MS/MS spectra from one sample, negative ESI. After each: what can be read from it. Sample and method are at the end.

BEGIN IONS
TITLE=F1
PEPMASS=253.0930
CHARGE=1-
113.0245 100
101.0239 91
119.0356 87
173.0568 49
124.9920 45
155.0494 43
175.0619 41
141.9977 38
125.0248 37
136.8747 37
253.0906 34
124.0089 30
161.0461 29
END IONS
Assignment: Ion formula C9H17O8-; adduct and structure open. RT 0.4 min.
Fragment ions: 101.0239: C4H5O3-; 113.0245: C5H5O3-; 119.0356: C4H7O4-; 125.0248: C6H5O3-; 161.0461: C6H9O5- loss of C3H8O3; 175.0619: C7H11O5- loss of C2H6O3; 253.0906: C9H17O8- (precursor)
Candidates for C9H18O8 [M-H]-, with the chance of each: 3-(2,3-dihydroxypropoxy)-6-(hydroxymethyl)oxane-2,4,5-triol, OCC(O)COC1C(O)OC(CO)C(O)C1O: 6%; 2-(alpha-galactosyl)glycerol, OCC(CO)OC1OC(CO)C(O)C(O)C1O: 4%; other: 90%

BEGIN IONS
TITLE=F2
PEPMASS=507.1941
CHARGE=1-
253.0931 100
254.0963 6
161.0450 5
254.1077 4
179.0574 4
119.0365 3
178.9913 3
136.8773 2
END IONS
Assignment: Ion formula C18H35O16-; adduct and structure open. Another ion of the same compound would help confirm this. RT 0.5 min.
Fragment ions: 161.0450: C6H9O5-; 253.0931: C9H17O8-

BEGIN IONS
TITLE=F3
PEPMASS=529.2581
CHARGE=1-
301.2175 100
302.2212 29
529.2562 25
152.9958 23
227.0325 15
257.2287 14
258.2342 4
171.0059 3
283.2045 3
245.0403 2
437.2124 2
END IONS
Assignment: [M-H]- of LPG 20:5, C26H43O9P (rule-based lipid annotation). RT 6.8 min.
Fragment ions: 152.9958: C3H6O5P-; 227.0325: C6H12O7P-; 301.2175: C20H29O2-

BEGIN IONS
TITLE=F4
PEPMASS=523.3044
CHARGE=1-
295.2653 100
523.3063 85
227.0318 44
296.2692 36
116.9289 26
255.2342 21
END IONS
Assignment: Ion formula C25H48O9P-; adduct and structure open. RT 7.5 min.
Fragment ions: 227.0318: C6H12O7P-; 295.2653: C19H35O2-; 523.3063: C25H48O9P- (precursor)

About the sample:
Organism or sample type: Asparagopsis taxiformis
Acquired on: Bruker timsTOF
Preparation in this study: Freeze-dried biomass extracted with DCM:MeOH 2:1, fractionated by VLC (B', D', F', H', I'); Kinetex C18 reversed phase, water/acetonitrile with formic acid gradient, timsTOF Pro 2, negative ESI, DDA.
Sampling year: 2021
Material: gametophyte thalli
Time: Winter
Sample: site: Bat galim
Dataset: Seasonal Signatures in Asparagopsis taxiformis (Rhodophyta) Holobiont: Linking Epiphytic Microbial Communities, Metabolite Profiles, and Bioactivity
